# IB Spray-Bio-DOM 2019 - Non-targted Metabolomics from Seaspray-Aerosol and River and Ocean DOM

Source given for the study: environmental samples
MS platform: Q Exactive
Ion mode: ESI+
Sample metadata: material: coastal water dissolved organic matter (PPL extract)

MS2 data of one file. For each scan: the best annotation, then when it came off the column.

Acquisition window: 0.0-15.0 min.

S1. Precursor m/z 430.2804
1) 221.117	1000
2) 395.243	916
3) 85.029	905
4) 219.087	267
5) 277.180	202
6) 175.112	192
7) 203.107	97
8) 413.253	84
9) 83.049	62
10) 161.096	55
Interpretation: Composition C22H40NO7+; not identified further. Estimated probability 0.91. Elutes at 8.73 min.
Assigned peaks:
- 83.049 = C5H7O+
- 85.029 = C4H5O2+
- 161.096 = C11H13O+
- 175.112 = C12H15O+
- 203.107 = C13H15O2+
- 219.087 = C9H15O6+
- 221.117 = C13H17O3+
- 395.243 = C22H35O6+ loss of H2O + NH3
- 413.253 = C22H37O7+ loss of NH3

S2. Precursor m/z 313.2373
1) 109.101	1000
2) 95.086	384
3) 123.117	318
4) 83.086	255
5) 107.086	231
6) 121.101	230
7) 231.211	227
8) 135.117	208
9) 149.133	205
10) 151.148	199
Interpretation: Composition C18H33O4+; not identified further. Estimated probability 1.00. Elutes at 9.70 min.
Assigned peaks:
- 83.086 = C6H11+
- 95.086 = C7H11+
- 107.086 = C8H11+
- 109.101 = C8H13+
- 121.101 = C9H13+
- 123.117 = C9H15+
- 135.117 = C10H15+
- 149.133 = C11H17+
- 151.148 = C11H19+
- 231.211 = C17H27+ loss of CH6O4

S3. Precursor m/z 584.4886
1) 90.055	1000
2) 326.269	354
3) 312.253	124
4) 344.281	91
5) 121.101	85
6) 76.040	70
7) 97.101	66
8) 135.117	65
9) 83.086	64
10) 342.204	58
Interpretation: Best ion formula, uncertain: C34H66NO6+. Likely class: Carboxylic acids and derivatives. Estimated probability 0.87. Elutes at 11.84 min.
Assigned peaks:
- 76.040 = C2H6NO2+
- 83.086 = C6H11+
- 90.055 = C3H8NO2+
- 97.101 = C7H13+
- 121.101 = C9H13+
- 135.117 = C10H15+
- 312.253 = C18H34NO3+
- 326.269 = C19H36NO3+
- 344.281 = C19H38NO4+

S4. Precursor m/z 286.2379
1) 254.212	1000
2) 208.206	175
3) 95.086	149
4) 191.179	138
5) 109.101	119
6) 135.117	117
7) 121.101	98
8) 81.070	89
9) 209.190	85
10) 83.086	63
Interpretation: Ion C16H32NO3+, likely [M+H]+ of C16H31NO3; structure open. Estimated probability 0.99. Elutes at 9.99 min.
Assigned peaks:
- 81.070 = C6H9+
- 83.086 = C6H11+
- 95.086 = C7H11+
- 109.101 = C8H13+
- 121.101 = C9H13+
- 135.117 = C10H15+
- 191.179 = C14H23+ loss of C2H9NO3
- 208.206 = C14H26N+ loss of C2H6O3
- 209.190 = C14H25O+ loss of C2H7NO2
- 254.212 = C15H28NO2+ loss of CH4O

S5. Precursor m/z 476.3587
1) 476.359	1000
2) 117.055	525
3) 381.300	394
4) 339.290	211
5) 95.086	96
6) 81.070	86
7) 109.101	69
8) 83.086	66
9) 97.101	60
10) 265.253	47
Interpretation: Ion C25H50NO7+, likely [M+NH4]+ of C25H46O7; structure open. Estimated probability 0.96. Elutes at 11.15 min.
Chance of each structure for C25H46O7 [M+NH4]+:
- CCCCCCCCCCCCCCCC(CC(=O)OC(CO)COC(C)=O)OC(C)=O 9%
- something else 91%
Assigned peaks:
- 81.070 = C6H9+
- 83.086 = C6H11+
- 95.086 = C7H11+
- 97.101 = C7H13+
- 109.101 = C8H13+
- 117.055 = C5H9O3+
- 265.253 = C18H33O+
- 339.290 = C21H39O3+
- 381.300 = C23H41O4+ loss of C2H9NO3
- 476.359 = C25H50NO7+ (precursor)

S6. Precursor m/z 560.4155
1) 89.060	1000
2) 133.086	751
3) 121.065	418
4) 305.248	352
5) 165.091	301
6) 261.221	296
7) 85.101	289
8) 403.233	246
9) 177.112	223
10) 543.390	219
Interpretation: Ion C30H58NO8+, likely [M+NH4]+ of C30H54O8; structure open. Estimated probability 0.99. Elutes at 10.82 min.
Assigned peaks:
- 85.101 = C6H13+
- 121.065 = C8H9O+
- 165.091 = C10H13O2+
- 261.221 = C18H29O+
- 305.248 = C20H33O2+
- 403.233 = C20H35O8+
- 543.390 = C30H55O8+ loss of NH3

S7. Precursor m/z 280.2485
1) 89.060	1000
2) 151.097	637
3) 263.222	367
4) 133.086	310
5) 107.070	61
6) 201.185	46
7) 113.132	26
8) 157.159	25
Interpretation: Ion C14H34NO4+, likely [M+NH4]+ of C14H30O4; structure open. Likely class: Organooxygen compounds. Estimated probability 0.99. Elutes at 9.57 min.
Chance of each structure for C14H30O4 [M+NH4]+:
- 2-[2-(2-octoxyethoxy)ethoxy]ethanol, CCCCCCCCOCCOCCOCCO 43%
- something else 57%
Assigned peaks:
- 107.070 = C4H11O3+
- 151.097 = C6H15O4+
- 201.185 = C12H25O2+ loss of C2H9NO2
- 263.222 = C14H31O4+ loss of NH3

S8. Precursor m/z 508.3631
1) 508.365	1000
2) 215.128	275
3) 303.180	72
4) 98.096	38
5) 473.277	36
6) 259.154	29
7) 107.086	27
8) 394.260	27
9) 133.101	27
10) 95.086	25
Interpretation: Best ion formula, uncertain: C29H50NO6+. Estimated probability 0.54. Elutes at 8.93 min.
Assigned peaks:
- 95.086 = C7H11+
- 98.096 = C6H12N+
- 107.086 = C8H11+
- 133.101 = C10H13+
- 215.128 = C11H19O4+
- 259.154 = C13H23O5+
- 303.180 = C15H27O6+
- 394.260 = C22H36NO5+
- 508.365 = C29H50NO6+ (precursor)

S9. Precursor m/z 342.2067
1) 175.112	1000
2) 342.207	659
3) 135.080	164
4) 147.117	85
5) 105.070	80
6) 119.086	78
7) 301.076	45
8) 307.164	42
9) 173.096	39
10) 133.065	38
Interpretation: Ion C21H28NO3+, likely [M+NH4]+ of C21H24O3; structure open. Estimated probability 0.96. Elutes at 8.37 min.
Assigned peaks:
- 105.070 = C8H9+
- 119.086 = C9H11+
- 135.080 = C9H11O+
- 147.117 = C11H15+
- 175.112 = C12H15O+
- 342.207 = C21H28NO3+ (precursor)

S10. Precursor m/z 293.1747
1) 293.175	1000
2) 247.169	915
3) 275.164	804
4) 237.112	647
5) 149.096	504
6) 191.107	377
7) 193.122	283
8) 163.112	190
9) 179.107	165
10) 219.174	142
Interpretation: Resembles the [M+H]+ spectrum of Terrecyclic Acid (C=C1C(=O)CC2C3CCC(C(=O)O)C12CC3(C)C, m/z 249.1485); the precursor differs by +C2H4O. 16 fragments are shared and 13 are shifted. Likely C17H24O4, observed as [M+H]+. The link is tentative. Elutes at 9.84 min.
Assigned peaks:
- 149.096 = C10H13O+
- 163.112 = C11H15O+
- 191.107 = C12H15O2+
- 219.174 = C15H23O+ loss of C2H2O3
- 237.112 = C13H17O4+ loss of C4H8
- 247.169 = C16H23O2+ loss of CH2O2
- 275.164 = C17H23O3+ loss of H2O
- 293.175 = C17H25O4+ (precursor)

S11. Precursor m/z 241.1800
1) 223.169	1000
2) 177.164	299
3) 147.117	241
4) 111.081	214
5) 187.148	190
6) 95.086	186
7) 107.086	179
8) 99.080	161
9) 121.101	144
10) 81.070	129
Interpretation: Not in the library, but it fragments like FA 18:2;O offset by -56.0626 = -C4H8. 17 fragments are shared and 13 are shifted. Likely C14H24O3, observed as [M+H]+. Reads as C4H8 fewer (shorter chain). Treat the relationship as a lead only. Elutes at 8.72 min.
Assigned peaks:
- 81.070 = C6H9+
- 95.086 = C7H11+
- 99.080 = C6H11O+
- 107.086 = C8H11+
- 111.081 = C7H11O+
- 121.101 = C9H13+
- 147.117 = C11H15+ loss of C3H10O3
- 177.164 = C13H21+ loss of CH2O2 + H2O
- 187.148 = C14H19+ loss of 3 H2O
- 223.169 = C14H23O2+ loss of H2O

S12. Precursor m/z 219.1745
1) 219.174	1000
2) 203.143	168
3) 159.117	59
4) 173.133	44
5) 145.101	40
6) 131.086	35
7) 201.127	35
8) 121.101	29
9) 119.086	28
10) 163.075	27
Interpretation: Composition C15H23O+; not identified further. Estimated probability 1.00. Elutes at 9.01 min.
Chance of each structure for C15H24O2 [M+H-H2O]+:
- 3,5-Di-tert-butyl-4-hydroxybenzyl alcohol, CC(C)(C)c1cc(CO)cc(C(C)(C)C)c1O 16%
- something else 84%
Assigned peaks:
- 119.086 = C9H11+
- 121.101 = C9H13+ loss of C6H10O
- 131.086 = C10H11+ loss of C5H12O
- 145.101 = C11H13+ loss of C4H10O
- 159.117 = C12H15+ loss of C3H8O
- 173.133 = C13H17+ loss of C2H6O
- 203.143 = C14H19O+ loss of CH4
- 219.174 = C15H23O+ (precursor)

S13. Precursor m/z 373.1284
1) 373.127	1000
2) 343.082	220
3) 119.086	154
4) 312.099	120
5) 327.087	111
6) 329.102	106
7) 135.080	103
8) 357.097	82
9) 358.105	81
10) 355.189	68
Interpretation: Composition C20H21O7+; not identified further. Estimated probability 1.00. Elutes at 8.36 min.
Assigned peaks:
- 119.086 = C9H11+
- 135.080 = C9H11O+
- 312.099 = C18H16O5+•
- 327.087 = C18H15O6+ loss of C2H6O
- 329.102 = C18H17O6+ loss of C2H4O
- 343.082 = C18H15O7+ loss of C2H6
- 357.097 = C19H17O7+ loss of CH4
- 358.105 = C19H18O7+•
- 373.127 = C20H21O7+ (precursor)

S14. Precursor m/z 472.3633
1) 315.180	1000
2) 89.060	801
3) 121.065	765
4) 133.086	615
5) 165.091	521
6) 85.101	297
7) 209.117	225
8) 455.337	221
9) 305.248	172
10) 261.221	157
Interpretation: Ion C26H50NO6+, likely [M+NH4]+ of C26H46O6; structure open. Likely class: Benzene and substituted derivatives. Estimated probability 0.99. Elutes at 10.85 min.
Chance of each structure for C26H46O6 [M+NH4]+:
- CCCCCCCC(C)(C)c1ccc(OCCOCCOCCOCCOCCO)cc1 (in silico) 7%
- CCCCCCCCCCc1ccc(OCCOCCOCCOCCOCCO)cc1 (in silico) 6%
- something else 87%
Assigned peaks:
- 85.101 = C6H13+
- 121.065 = C8H9O+
- 165.091 = C10H13O2+
- 209.117 = C12H17O3+
- 315.180 = C16H27O6+
- 455.337 = C26H47O6+ loss of NH3

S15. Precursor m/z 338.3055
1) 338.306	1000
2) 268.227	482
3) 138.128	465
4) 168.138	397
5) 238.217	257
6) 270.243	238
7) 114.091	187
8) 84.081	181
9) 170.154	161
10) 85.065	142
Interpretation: Composition C21H40NO2+; not identified further. Estimated probability 0.98. Elutes at 8.49 min.
Assigned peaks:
- 84.081 = C5H10N+
- 85.065 = C5H9O+
- 114.091 = C6H12NO+
- 138.128 = C9H16N+
- 168.138 = C10H18NO+
- 170.154 = C10H20NO+
- 238.217 = C15H28NO+
- 268.227 = C16H30NO2+ loss of C5H10
- 270.243 = C16H32NO2+ loss of C5H8
- 338.306 = C21H40NO2+ (precursor)

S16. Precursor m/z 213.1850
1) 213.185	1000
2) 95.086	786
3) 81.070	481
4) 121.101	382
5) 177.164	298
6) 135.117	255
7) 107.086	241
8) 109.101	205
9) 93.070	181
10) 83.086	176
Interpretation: Ion C13H25O2+, likely [M+H]+ of C13H24O2; structure open. Estimated probability 0.88. Elutes at 9.54 min.
Assigned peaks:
- 81.070 = C6H9+
- 83.086 = C6H11+
- 93.070 = C7H9+
- 95.086 = C7H11+
- 107.086 = C8H11+
- 109.101 = C8H13+
- 135.117 = C10H15+ loss of C3H10O2
- 177.164 = C13H21+ loss of 2 H2O
- 213.185 = C13H25O2+ (precursor)

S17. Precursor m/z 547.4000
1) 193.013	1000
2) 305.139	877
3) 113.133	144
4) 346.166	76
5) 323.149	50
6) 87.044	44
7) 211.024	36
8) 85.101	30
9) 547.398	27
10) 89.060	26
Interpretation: Composition C33H55O6+; not identified further. Likely class: Benzene and substituted derivatives. Estimated probability 1.00. Elutes at 11.02 min.
Assigned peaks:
- 87.044 = C4H7O2+
- 113.133 = C8H17+
- 193.013 = C9H5O5+
- 305.139 = C17H21O5+
- 323.149 = C17H23O6+
- 547.398 = C33H55O6+ (precursor)

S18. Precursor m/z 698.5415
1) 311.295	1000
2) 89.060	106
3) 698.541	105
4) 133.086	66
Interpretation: Ion C36H76NO11+, likely [M+NH4]+ of C36H72O11; structure open. Likely class: Fatty Acyls. Estimated probability 0.98. Elutes at 11.93 min.
Chance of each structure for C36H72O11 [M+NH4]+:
- CCCCCCCCCCCCCCCCCC(=O)OCCOCCOCCOCCOCCOCCOCCOCCOCCO 49%
- something else 51%
Assigned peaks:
- 89.060 = C4H9O2+
- 133.086 = C6H13O3+
- 311.295 = C20H39O2+
- 698.541 = C36H76NO11+ (precursor)

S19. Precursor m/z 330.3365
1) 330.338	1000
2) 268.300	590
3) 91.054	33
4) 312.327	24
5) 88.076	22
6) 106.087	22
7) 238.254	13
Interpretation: Ion C20H44NO2+, likely [M+H]+ of C20H43NO2; structure open. Estimated probability 0.82. Elutes at 13.01 min.
Assigned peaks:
- 268.300 = C18H38N+ loss of C2H6O2
- 330.338 = C20H44NO2+ (precursor)

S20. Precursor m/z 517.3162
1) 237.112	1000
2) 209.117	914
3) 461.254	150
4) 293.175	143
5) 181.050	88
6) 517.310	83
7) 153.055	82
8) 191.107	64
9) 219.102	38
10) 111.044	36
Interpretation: Composition C30H45O7+; not identified further. Estimated probability 0.99. Elutes at 11.08 min.
Assigned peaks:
- 153.055 = C8H9O3+
- 181.050 = C9H9O4+
- 191.107 = C12H15O2+
- 209.117 = C12H17O3+
- 237.112 = C13H17O4+
- 293.175 = C17H25O4+
- 461.254 = C26H37O7+ loss of C4H8

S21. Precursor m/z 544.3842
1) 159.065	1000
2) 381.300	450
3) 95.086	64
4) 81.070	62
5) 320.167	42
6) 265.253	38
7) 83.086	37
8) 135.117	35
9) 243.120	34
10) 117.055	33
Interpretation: Ion C29H54NO8+, likely [M+NH4]+ of C29H50O8; structure open. Estimated probability 0.95. Elutes at 11.38 min.
Assigned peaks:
- 81.070 = C6H9+
- 95.086 = C7H11+
- 159.065 = C7H11O4+
- 381.300 = C23H41O4+

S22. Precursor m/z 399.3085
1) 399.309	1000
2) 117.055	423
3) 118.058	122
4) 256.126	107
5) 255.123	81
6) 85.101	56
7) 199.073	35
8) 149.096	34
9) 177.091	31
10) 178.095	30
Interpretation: Ion C21H44NaO5+, likely [M+Na]+ of C21H44O5; structure open. Likely class: Organooxygen compounds. This ion alone may not settle the call. Estimated probability 0.91. Elutes at 11.00 min.
Assigned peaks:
- 85.101 = C6H13+
- 117.055 = C5H9O3+
- 149.096 = C10H13O+
- 399.309 = C21H44NaO5+ (precursor)

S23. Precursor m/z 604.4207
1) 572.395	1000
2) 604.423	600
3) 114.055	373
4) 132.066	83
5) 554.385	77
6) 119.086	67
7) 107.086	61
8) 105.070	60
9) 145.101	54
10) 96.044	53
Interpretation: Composition C35H58NO7+; not identified further. Estimated probability 0.99. Elutes at 8.92 min.
Assigned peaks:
- 96.044 = C5H6NO+
- 105.070 = C8H9+
- 107.086 = C8H11+
- 114.055 = C5H8NO2+
- 119.086 = C9H11+
- 132.066 = C5H10NO3+
- 145.101 = C11H13+
- 554.385 = C34H52NO5+ loss of CH6O2
- 572.395 = C34H54NO6+ loss of CH4O
- 604.423 = C35H58NO7+ (precursor)

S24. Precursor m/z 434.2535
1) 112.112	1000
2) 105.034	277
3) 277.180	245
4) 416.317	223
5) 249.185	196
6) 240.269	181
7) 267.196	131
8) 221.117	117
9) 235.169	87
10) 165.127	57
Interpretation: Composition C24H36NO6+; not identified further. Estimated probability 0.95. Elutes at 10.17 min.
Assigned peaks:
- 105.034 = C7H5O+
- 165.127 = C11H17O+
- 221.117 = C13H17O3+
- 235.169 = C15H23O2+
- 249.185 = C16H25O2+
- 267.196 = C16H27O3+
- 277.180 = C17H25O3+

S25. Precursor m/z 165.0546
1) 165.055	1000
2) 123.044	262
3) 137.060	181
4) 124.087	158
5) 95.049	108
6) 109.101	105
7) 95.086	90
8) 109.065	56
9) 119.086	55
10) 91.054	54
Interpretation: Composition C9H9O3+; not identified further. Estimated probability 0.99. Elutes at 10.41 min.
Assigned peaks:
- 91.054 = C7H7+ loss of C2H2O3
- 95.049 = C6H7O+ loss of C3H2O2
- 109.065 = C7H9O+ loss of C2O2
- 123.044 = C7H7O2+ loss of C2H2O
- 137.060 = C8H9O2+ loss of CO
- 165.055 = C9H9O3+ (precursor)

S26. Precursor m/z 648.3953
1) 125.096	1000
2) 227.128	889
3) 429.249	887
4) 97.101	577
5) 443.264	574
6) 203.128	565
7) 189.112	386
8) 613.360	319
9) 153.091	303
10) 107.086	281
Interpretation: Ion C32H58NO12+, likely [M+NH4]+ of C32H54O12; structure open. Estimated probability 0.97. Elutes at 10.54 min.
Assigned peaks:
- 97.101 = C7H13+
- 107.086 = C8H11+
- 125.096 = C8H13O+
- 153.091 = C9H13O2+
- 189.112 = C9H17O4+
- 203.128 = C10H19O4+
- 227.128 = C12H19O4+
- 429.249 = C22H37O8+
- 443.264 = C23H39O8+
- 613.360 = C32H53O11+ loss of H2O + NH3

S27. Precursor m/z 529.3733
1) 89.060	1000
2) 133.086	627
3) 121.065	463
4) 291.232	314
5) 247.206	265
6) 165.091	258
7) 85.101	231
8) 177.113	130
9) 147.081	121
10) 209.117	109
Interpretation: Composition C29H53O8+; not identified further. Estimated probability 0.99. Elutes at 10.70 min.
Assigned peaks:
- 85.101 = C6H13+
- 121.065 = C8H9O+
- 147.081 = C10H11O+
- 165.091 = C10H13O2+
- 209.117 = C12H17O3+
- 247.206 = C17H27O+
- 291.232 = C19H31O2+

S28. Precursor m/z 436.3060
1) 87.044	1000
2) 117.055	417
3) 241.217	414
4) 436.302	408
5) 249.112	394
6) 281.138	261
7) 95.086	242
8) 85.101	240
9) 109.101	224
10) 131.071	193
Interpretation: Composition C25H42NO5+; not identified further. Estimated probability 0.97. Elutes at 11.09 min.
Assigned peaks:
- 85.101 = C6H13+
- 87.044 = C4H7O2+
- 95.086 = C7H11+
- 109.101 = C8H13+
- 117.055 = C5H9O3+
- 131.071 = C6H11O3+
- 241.217 = C15H29O2+
- 249.112 = C14H17O4+
- 281.138 = C15H21O5+
- 436.302 = C25H42NO5+ (precursor)

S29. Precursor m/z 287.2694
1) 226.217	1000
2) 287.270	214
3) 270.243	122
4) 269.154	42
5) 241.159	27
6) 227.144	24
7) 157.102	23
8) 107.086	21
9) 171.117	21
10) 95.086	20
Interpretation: Ion C16H35N2O2+, likely [M+H]+ of C16H34N2O2; structure open. Estimated probability 0.96. Elutes at 8.51 min.
Chance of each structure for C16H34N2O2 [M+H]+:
- N-[2-(2-hydroxyethylamino)ethyl]dodecanamide, CCCCCCCCCCCC(=O)NCCNCCO 46%
- something else 54%
Assigned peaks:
- 226.217 = C14H28NO+ loss of C2H7NO
- 270.243 = C16H32NO2+ loss of NH3
- 287.270 = C16H35N2O2+ (precursor)

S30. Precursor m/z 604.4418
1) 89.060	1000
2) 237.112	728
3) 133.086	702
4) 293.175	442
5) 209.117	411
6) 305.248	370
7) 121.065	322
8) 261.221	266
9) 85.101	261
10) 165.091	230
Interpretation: Ion C32H62NO9+, likely [M+NH4]+ of C32H58O9; structure open. Estimated probability 0.75. Elutes at 10.82 min.
Assigned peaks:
- 85.101 = C6H13+
- 121.065 = C8H9O+
- 165.091 = C10H13O2+
- 209.117 = C12H17O3+
- 237.112 = C13H17O4+
- 261.221 = C18H29O+
- 293.175 = C17H25O4+
- 305.248 = C20H33O2+
